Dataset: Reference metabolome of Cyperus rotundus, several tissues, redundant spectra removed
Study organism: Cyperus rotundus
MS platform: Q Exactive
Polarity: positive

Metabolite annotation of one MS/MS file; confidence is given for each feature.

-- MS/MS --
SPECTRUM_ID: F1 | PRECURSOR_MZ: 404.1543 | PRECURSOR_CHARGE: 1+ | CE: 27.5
57.0342 / 44 C3H5O+
91.0547 / 999 C7H7+
137.0593 / 87 C8H9O2+
141.0182 / 50 C6H5O4+
193.0858 / 467 C11H13O3+
211.0961 / 155 C11H15O4+ (C6H11NO6 lost)
Ion C17H26NO10+, likely [M+NH4]+ of C17H22O10; structure open. (p = 0.98).
Possible structures for C17H22O10 [M+NH4]+ (probability): O=C(Cc1ccccc1)OCC(CO)OC1OC(C(=O)O)C(O)C(O)C1O (in silico), p=0.07; O=C(Cc1ccccc1)OCC(O)COC1OC(C(=O)O)C(O)C(O)C1O (in silico), p=0.04; something else, p=0.89

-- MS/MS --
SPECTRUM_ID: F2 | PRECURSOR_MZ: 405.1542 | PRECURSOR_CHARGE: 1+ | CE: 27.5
135.0444 / 72 C8H7O2+
137.0595 / 78 C8H9O2+
139.0389 / 999 C7H7O3+
151.0389 / 349 C8H7O3+
163.0389 / 241 C9H7O3+
177.0545 / 137 C10H9O3+
181.0494 / 229 C9H9O4+
189.0543 / 178 C11H9O3+
193.0860 / 341 C11H13O3+
219.1013 / 191 C13H15O3+ (C8H10O5 lost)
233.0808 / 70 C13H13O4+ (C8H12O4 lost)
237.1118 / 58 C13H17O4+ (C8H8O4 lost)
361.1270 / 91
387.1436 / 100 C21H23O7+ (H2O lost)
Ion C21H25O8+, likely [M+H]+ of C21H24O8; structure open. (p = 0.82)

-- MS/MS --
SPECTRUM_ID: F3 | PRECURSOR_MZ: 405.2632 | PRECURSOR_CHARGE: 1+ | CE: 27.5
67.0550 / 811 C5H7+
79.0548 / 670 C6H7+
81.0705 / 898 C6H9+
91.0547 / 727 C7H7+
93.0703 / 802 C7H9+
95.0860 / 579 C7H11+
105.0702 / 778 C8H9+
107.0859 / 490 C8H11+
119.0857 / 532 C9H11+
131.0856 / 560 C10H11+
133.1011 / 470 C10H13+
369.2427 / 567 C24H33O3+ (2 H2O lost)
387.2522 / 479 C24H35O4+ (H2O lost)
405.2635 / 999 C24H37O5+ precursor
The ion is C24H37O5+. (p = 0.99)

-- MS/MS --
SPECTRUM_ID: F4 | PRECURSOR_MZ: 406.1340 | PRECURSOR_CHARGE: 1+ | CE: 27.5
69.0343 / 304 C4H5O+
81.0341 / 319 C5H5O+
85.0290 / 999 C4H5O2+
87.0082 / 302 C3H3O3+
97.0288 / 383 C5H5O2+
99.0445 / 170 C5H7O2+
105.0185 / 380 C3H5O4+
109.0287 / 801 C6H5O2+
127.0391 / 777 C6H7O3+
141.0546 / 407 C7H9O3+
145.0494 / 441 C6H9O4+
159.0287 / 240 C6H7O5+
165.0548 / 166 C9H9O3+
249.0761 / 187 C13H13O5+ (C3H11NO6 lost)
Ion C16H24NO11+, likely [M+NH4]+ of C16H20O11; structure open. Class: Organooxygen compounds. (p = 0.98).
Possible structures for C16H20O11 [M+NH4]+ (probability): COc1cc(OC2OC(COC(=O)CC(=O)O)C(O)C(O)C2O)ccc1O (in silico), p=0.13; something else, p=0.87

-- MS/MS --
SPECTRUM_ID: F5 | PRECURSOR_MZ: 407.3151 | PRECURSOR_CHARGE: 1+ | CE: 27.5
81.0705 / 48 C6H9+
91.0545 / 96 C7H7+
93.0702 / 154 C7H9+
105.0701 / 181 C8H9+
107.0857 / 284 C8H11+
133.1012 / 393 C10H13+
135.1168 / 83 C10H15+
161.0961 / 201 C11H13O+
179.1065 / 999 C11H15O2+
The ion is C25H43O4+. (p = 0.97)

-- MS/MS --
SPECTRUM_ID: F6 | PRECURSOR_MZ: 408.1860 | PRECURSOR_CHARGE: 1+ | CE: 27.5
67.0551 / 44 C5H7+
69.0343 / 40 C4H5O+
81.0705 / 45 C6H9+
83.0497 / 40 C5H7O+
85.0290 / 73 C4H5O2+
86.0970 / 90
107.0859 / 435 C8H11+
123.0441 / 75 C7H7O2+
125.0962 / 999 C8H13O+
127.0392 / 52 C6H7O3+
245.0446 / 53
257.0440 / 72
287.0541 / 60
Ion C17H30NO10+, likely [M+NH4]+ of C17H26O10; structure open. (p = 0.97)

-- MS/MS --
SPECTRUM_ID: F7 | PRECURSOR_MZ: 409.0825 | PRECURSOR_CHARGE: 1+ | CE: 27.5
56.9656 / 361
84.0814 / 332 C5H10N+
98.9757 / 353
119.0190 / 556
131.0189 / 354
136.0755 / 366 C8H10NO+
143.0189 / 337
145.0345 / 999
161.0293 / 538
173.0294 / 461
185.0293 / 349
211.0448 / 639
271.0662 / 409
303.0920 / 750 C19H12FN2O+ (H4F2O2S lost)
Best formula C19H15F3N2O3S as [M+H]+; not identified further.

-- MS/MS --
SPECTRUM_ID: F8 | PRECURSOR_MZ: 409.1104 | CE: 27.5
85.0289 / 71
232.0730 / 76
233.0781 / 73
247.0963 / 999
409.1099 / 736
No annotation.

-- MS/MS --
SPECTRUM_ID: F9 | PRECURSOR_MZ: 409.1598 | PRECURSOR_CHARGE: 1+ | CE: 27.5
69.0342 / 88 C4H5O+
85.0289 / 206 C4H5O2+
97.0287 / 92 C5H5O2+
123.0441 / 96 C7H7O2+
129.0697 / 113 C10H9+
144.0806 / 111 C10H10N+
156.0807 / 999 C11H10N+
170.0598 / 93 C11H8NO+
174.0912 / 218 C11H12NO+
188.0704 / 101 C11H10NO2+
229.0969 / 111 C13H13N2O2+ (C6H12O6 lost)
230.0808 / 231 C13H12NO3+ (C6H13NO5 lost)
247.1074 / 827 C13H15N2O3+ (C6H10O5 lost)
287.0544 / 123
Ion C19H25N2O8+, likely [M+H]+ of C19H24N2O8; structure open. (p = 0.92)

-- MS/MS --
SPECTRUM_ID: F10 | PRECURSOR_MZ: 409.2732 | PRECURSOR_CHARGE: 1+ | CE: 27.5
79.0548 / 269 C6H7+
81.0704 / 373 C6H9+
91.0546 / 408 C7H7+
93.0704 / 508 C7H9+
95.0496 / 511 C6H7O+
95.0860 / 329 C7H11+
105.0702 / 999 C8H9+
107.0858 / 357 C8H11+
119.0857 / 689 C9H11+
145.1012 / 400 C11H13+
147.1167 / 446 C11H15+
165.0910 / 331 C10H13O2+
221.1533 / 854 C14H21O2+ (C13H16O lost)
409.2724 / 509 C27H37O3+ precursor
The ion is C27H37O3+. (p = 0.99)

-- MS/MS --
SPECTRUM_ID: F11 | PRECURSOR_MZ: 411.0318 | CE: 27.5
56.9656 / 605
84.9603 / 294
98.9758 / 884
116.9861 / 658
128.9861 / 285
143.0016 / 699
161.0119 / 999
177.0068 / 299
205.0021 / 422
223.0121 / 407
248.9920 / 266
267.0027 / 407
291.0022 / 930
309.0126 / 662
Not annotated.

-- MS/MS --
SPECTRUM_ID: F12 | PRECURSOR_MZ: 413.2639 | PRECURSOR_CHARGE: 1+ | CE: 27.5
55.0551 / 64 C4H7+
69.0706 / 82 C5H9+
72.0815 / 764 C4H10N+
86.0969 / 999 C5H12N+
172.1331 / 500 C9H18NO2+
186.1487 / 723 C10H20NO2+
200.1279 / 240 C10H18NO3+
214.1436 / 277 C11H20NO3+ (C10H17NO3 lost)
300.1802 / 93 C15H26NO5+ (C6H11NO lost)
314.1958 / 111 C16H28NO5+ (C5H9NO lost)
385.2693 / 96 C20H37N2O5+ (CO lost)
Ion C21H37N2O6+, likely [M+H]+ of C21H36N2O6; structure open. Class: Peptidomimetics. (p = 0.91).
Possible structures for C21H36N2O6 [M+H]+ (probability): CCC(C)C1NC(=O)C(C(C)C)OC(=O)C(C(C)C)NC(=O)C(C(C)C)OC1=O (in silico), p=0.12; CC(C)CC1NC(=O)C(C(C)C)OC(=O)C(C(C)C)NC(=O)C(C(C)C)OC1=O (in silico), p=0.03; something else, p=0.85

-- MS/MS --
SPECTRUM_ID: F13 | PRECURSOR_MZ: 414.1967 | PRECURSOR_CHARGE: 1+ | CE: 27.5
59.0499 / 617 C3H7O+
69.0343 / 110 C4H5O+
73.0655 / 999 C4H9O+
85.0290 / 277 C4H5O2+
97.0290 / 128 C5H5O2+
117.0913 / 178 C6H13O2+
121.0285 / 120 C7H5O2+
127.0391 / 124 C6H7O3+
131.1068 / 126 C7H15O2+
149.1172 / 918 C7H17O3+
165.0182 / 113 C8H5O4+
231.0287 / 166
301.0705 / 117
367.0805 / 122
Ion C16H32NO11+, likely [M+NH4]+ of C16H28O11; structure open. (p = 0.97)

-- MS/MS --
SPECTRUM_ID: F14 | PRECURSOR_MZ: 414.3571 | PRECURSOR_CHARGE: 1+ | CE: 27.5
57.0707 / 265 C4H9+
58.0295 / 551 C2H4NO+
60.0452 / 780 C2H6NO+
67.0549 / 280 C5H7+
69.0706 / 264 C5H9+
72.0451 / 360 C3H6NO+
76.0400 / 680 C2H6NO2+
81.0704 / 428 C6H9+
83.0862 / 264 C6H11+
95.0860 / 319 C7H11+
114.0916 / 302 C6H12NO+
298.2737 / 259 C18H36NO2+ (C6H12O2 lost)
316.2842 / 592 C18H38NO3+ (C6H10O lost)
414.3568 / 999 C24H48NO4+ precursor
The ion is C24H48NO4+. (p = 0.93)

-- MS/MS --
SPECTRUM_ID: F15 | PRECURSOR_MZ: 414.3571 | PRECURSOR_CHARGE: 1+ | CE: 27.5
55.0550 / 131 C4H7+
57.0343 / 50 C3H5O+
57.0707 / 64 C4H9+
67.0551 / 46 C5H7+
69.0706 / 100 C5H9+
72.0451 / 242 C3H6NO+
79.0549 / 53 C6H7+
81.0705 / 67 C6H9+
82.0659 / 57 C5H8N+
83.0861 / 80 C6H11+
97.0890 / 94
114.0916 / 555 C6H12NO+
396.3473 / 133 C24H46NO3+ (H2O lost)
414.3573 / 999 C24H48NO4+ precursor
The ion is C24H48NO4+. (p = 0.94)

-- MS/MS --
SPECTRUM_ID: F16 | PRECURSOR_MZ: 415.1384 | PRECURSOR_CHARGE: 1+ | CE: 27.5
85.0290 / 275 C4H5O2+
93.0340 / 324 C6H5O+
111.0443 / 262 C6H7O2+
123.0441 / 488 C7H7O2+
137.0232 / 160 C7H5O3+
139.0391 / 244 C7H7O3+
181.0495 / 393 C9H9O4+
207.0286 / 732 C10H7O5+
225.0392 / 902 C10H9O6+ (C12H14O2 lost)
263.0912 / 924 C14H15O5+ (C8H8O3 lost)
313.0705 / 365 C17H13O6+ (C5H10O2 lost)
341.0652 / 343 C18H13O7+ (C4H10O lost)
359.0758 / 999 C18H15O8+ (C4H8 lost)
415.1396 / 236 C22H23O8+ precursor
The ion is C22H23O8+. (p = 0.98)

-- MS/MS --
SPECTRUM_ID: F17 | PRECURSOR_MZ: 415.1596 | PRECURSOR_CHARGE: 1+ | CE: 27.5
179.0338 / 999 C9H7O4+
197.0444 / 618 C9H9O5+
253.1069 / 151 C13H17O5+ (C6H10O5 lost)
Ion C19H27O10+, likely [M+H]+ of C19H26O10; structure open. (p = 0.71)

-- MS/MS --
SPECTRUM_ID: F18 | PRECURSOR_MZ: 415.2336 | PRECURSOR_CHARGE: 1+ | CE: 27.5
58.0659 / 999 C3H8N+
86.0970 / 87 C5H12N+
91.0547 / 101 C7H7+
132.0808 / 209 C9H10N+
171.1490 / 142 C9H19N2O+
189.1022 / 114 C11H13N2O+
199.1441 / 92 C10H19N2O2+
217.0974 / 68 C12H13N2O2+ (C10H18N2O2 lost)
256.1806 / 153 C16H22N3+ (C6H9NO4 lost)
302.1496 / 78 C16H20N3O3+ (C6H11NO lost)
312.1703 / 239 C18H22N3O2+ (C4H9NO2 lost)
330.1807 / 80 C18H24N3O3+ (C4H7NO lost)
358.2118 / 74 C20H28N3O3+ (C2H3NO lost)
415.2341 / 125 C22H31N4O4+ precursor
Putatively Tentoxin (C22H30N4O4, [M+H]+): CN1C(=O)C(CC(C)C)NC(=O)C(C)N(C)C(=O)CNC(=O)C1=Cc1ccccc1 Isomers are not excluded.

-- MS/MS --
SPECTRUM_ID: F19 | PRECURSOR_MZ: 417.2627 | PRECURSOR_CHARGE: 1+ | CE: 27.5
67.0549 / 96 C5H7+
79.0549 / 46 C6H7+
81.0705 / 190 C6H9+
89.0389 / 67 C7H5+
93.0704 / 48 C7H9+
95.0860 / 134 C7H11+
117.0339 / 58 C8H5O+
119.0857 / 85 C9H11+
121.1013 / 43 C9H13+
123.1170 / 53 C9H15+
135.0439 / 167 C8H7O2+
145.0284 / 125 C9H5O2+
163.0388 / 999 C9H7O3+
181.0488 / 66
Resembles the [M+H-H2O]+ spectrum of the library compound (CC1CCC2C(C)(C)C(O)C(O)CC2(C)C12Cc1c(O)cc(CO)c(C=O)c1O2, m/z 387.2166); the precursor differs by +C2H6. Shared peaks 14, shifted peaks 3. Ion formula C25H37O5+. The formula is firmer than the structure.

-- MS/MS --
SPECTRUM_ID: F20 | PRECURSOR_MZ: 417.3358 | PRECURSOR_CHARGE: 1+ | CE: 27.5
81.0705 / 175 C6H9+
95.0860 / 175 C7H11+
105.0701 / 165 C8H9+
107.0858 / 263 C8H11+
119.0857 / 146 C9H11+
133.1012 / 188 C10H13+
135.0804 / 156 C9H11O+
143.0855 / 220 C11H11+
147.0803 / 159 C10H11O+
161.0960 / 477 C11H13O+
175.1116 / 117 C12H15O+
189.1273 / 294 C13H17O+
217.1585 / 684 C15H21O+
417.3358 / 999 C27H45O3+ precursor
The ion is C27H45O3+. Class: Prenol lipids. (p = 0.96)

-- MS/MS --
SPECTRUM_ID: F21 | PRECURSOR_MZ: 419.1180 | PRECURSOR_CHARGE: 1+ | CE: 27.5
69.0342 / 227 C4H5O+
81.0341 / 267 C5H5O+
85.0290 / 607 C4H5O2+
87.0081 / 230 C3H3O3+
97.0288 / 278 C5H5O2+
107.0494 / 999 C7H7O+
109.0287 / 208 C6H5O2+
111.0443 / 467 C6H7O2+
127.0389 / 334 C6H7O3+
139.0388 / 997 C7H7O3+
163.0387 / 220 C9H7O3+
171.0650 / 891 C8H11O4+
195.0653 / 209 C10H11O4+
209.0804 / 264 C11H13O4+
The ion is C17H23O12+. Class: Organooxygen compounds. (p = 1.00)

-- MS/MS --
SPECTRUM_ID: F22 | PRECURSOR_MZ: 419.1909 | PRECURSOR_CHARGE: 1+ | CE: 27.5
69.0342 / 399 C4H5O+
81.0342 / 481 C5H5O+
85.0290 / 863 C4H5O2+
87.0083 / 301 C3H3O3+
95.0860 / 708 C7H11+
97.0289 / 306 C5H5O2+
109.0286 / 475 C6H5O2+
113.0963 / 652 C7H13O+
127.0392 / 598 C6H7O3+
145.0494 / 273 C6H9O4+
153.1273 / 999 C10H17O+
155.1429 / 288 C10H19O+
159.0286 / 261 C6H7O5+
329.0660 / 278
The ion is C19H31O10+. (p = 0.98)

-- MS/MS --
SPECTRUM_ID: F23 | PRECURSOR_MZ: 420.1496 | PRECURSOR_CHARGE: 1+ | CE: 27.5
107.0495 / 999 C7H7O+
137.0597 / 112 C8H9O2+
153.0543 / 49 C8H9O3+
209.0808 / 385 C11H13O4+
227.0912 / 124 C11H15O5+ (C6H11NO6 lost)
Ion C17H26NO11+, likely [M+NH4]+ of C17H22O11; structure open. Class: Organooxygen compounds. (p = 0.99)

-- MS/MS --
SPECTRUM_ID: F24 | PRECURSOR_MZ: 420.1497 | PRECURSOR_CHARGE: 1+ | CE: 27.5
122.0363 / 77
137.0596 / 999 C8H9O2+
Ion C17H26NO11+, likely [M+NH4]+ of C17H22O11; structure open. (p = 0.99).
Possible structures for C17H22O11 [M+NH4]+ (probability): COc1cc(CO)ccc1OC1OC(COC(=O)CC(=O)O)C(O)C(O)C1O (in silico), p=0.14; something else, p=0.86

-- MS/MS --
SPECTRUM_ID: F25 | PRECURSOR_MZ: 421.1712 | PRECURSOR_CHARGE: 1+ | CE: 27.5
172.0869 / 53 C10H10N3+
187.0739 / 123 C10H9N3O+•
199.0738 / 57
216.0764 / 50 C11H10N3O2+
216.1004 / 43
243.0875 / 497 C12H11N4O2+ (C7H14O5 lost)
244.0952 / 999
245.0993 / 47
378.1530 / 400 C17H22N4O6+•
379.1605 / 433 C17H23N4O6+ (C2H2O lost)
421.1713 / 82 C19H25N4O7+ precursor
Ion C19H25N4O7+, likely [M+H]+ of C19H24N4O7; structure open. (p = 0.91).
Possible structures for C19H24N4O7 [M+H]+ (probability): CC(=O)N1c2cc(C)c(C)cc2N(CC(O)C(O)C(O)CO)c2[nH]c(=O)[nH]c(=O)c21 (in silico), p=0.20; something else, p=0.80

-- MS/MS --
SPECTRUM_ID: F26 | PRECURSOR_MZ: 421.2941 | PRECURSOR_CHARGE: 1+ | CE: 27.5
67.0549 / 459 C5H7+
69.0705 / 399 C5H9+
79.0549 / 352 C6H7+
81.0704 / 467 C6H9+
91.0546 / 284 C7H7+
93.0704 / 509 C7H9+
95.0496 / 422 C6H7O+
95.0860 / 478 C7H11+
107.0857 / 384 C8H11+
109.0649 / 304 C7H9O+
305.2471 / 881 C20H33O2+ (C5H8O3 lost)
319.2625 / 326 C21H35O2+ (C4H6O3 lost)
329.2111 / 467
347.2578 / 999 C22H35O3+ (C3H6O2 lost)
The ion is C25H41O5+. (p = 0.98)

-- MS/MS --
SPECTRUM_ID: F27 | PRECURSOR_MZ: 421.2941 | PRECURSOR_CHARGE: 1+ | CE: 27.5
67.0550 / 288 C5H7+
69.0706 / 345 C5H9+
79.0548 / 234 C6H7+
81.0705 / 395 C6H9+
93.0703 / 374 C7H9+
95.0859 / 338 C7H11+
107.0857 / 316 C8H11+
109.0650 / 261 C7H9O+
135.0804 / 470 C9H11O+
137.0596 / 215 C8H9O2+
305.2469 / 820 C20H33O2+ (C5H8O3 lost)
319.2625 / 291 C21H35O2+ (C4H6O3 lost)
347.2578 / 999 C22H35O3+ (C3H6O2 lost)
421.2946 / 664 C25H41O5+ precursor
The ion is C25H41O5+. (p = 0.98)

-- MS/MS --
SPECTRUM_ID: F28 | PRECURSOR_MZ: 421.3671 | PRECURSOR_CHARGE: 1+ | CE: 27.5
55.0186 / 80 C3H3O+
55.0550 / 53 C4H7+
57.0707 / 100 C4H9+
69.0706 / 111 C5H9+
71.0862 / 71 C5H11+
79.0549 / 66 C6H7+
81.0705 / 353 C6H9+
83.0861 / 77 C6H11+
95.0859 / 62 C7H11+
97.1017 / 61 C7H13+
109.0651 / 131 C7H9O+
125.0597 / 207 C7H9O2+
137.0596 / 999 C8H9O2+
161.1325 / 50 C12H17+
The ion is C27H49O3+. Class: Prenol lipids. (p = 1.00)

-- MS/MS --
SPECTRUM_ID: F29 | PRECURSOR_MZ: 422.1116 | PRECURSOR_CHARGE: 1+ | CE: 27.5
56.9656 / 41
85.0290 / 74 C4H5O2+
143.0161 / 196 C6H7O2S+
171.0109 / 999 C7H7O3S+
260.0581 / 130 C10H14NO5S+ (C6H10O5 lost)
Ion C16H24NO10S+, likely [M+H]+ of C16H23NO10S; structure open. (p = 0.96)

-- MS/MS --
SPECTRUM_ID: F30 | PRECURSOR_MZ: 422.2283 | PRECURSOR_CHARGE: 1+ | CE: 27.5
74.0608 / 86 C3H8NO+
86.0970 / 999 C5H12N+
120.0809 / 176 C8H10N+
126.0549 / 64 C6H8NO2+
166.0863 / 47 C9H12NO2+
239.1387 / 99 C12H19N2O3+ (C9H13NO3 lost)
279.1704 / 86 C15H23N2O3+ (C6H9NO3 lost)
Ion C21H32N3O6+, likely [M+H]+ of C21H31N3O6; structure open. (p = 0.97).
Possible structures for C21H31N3O6 [M+H]+ (probability): CC(=O)NC(C(=O)NC(CC(C)C)C(=O)NC(Cc1ccccc1)C(=O)O)C(C)O (in silico), p=0.21; something else, p=0.79
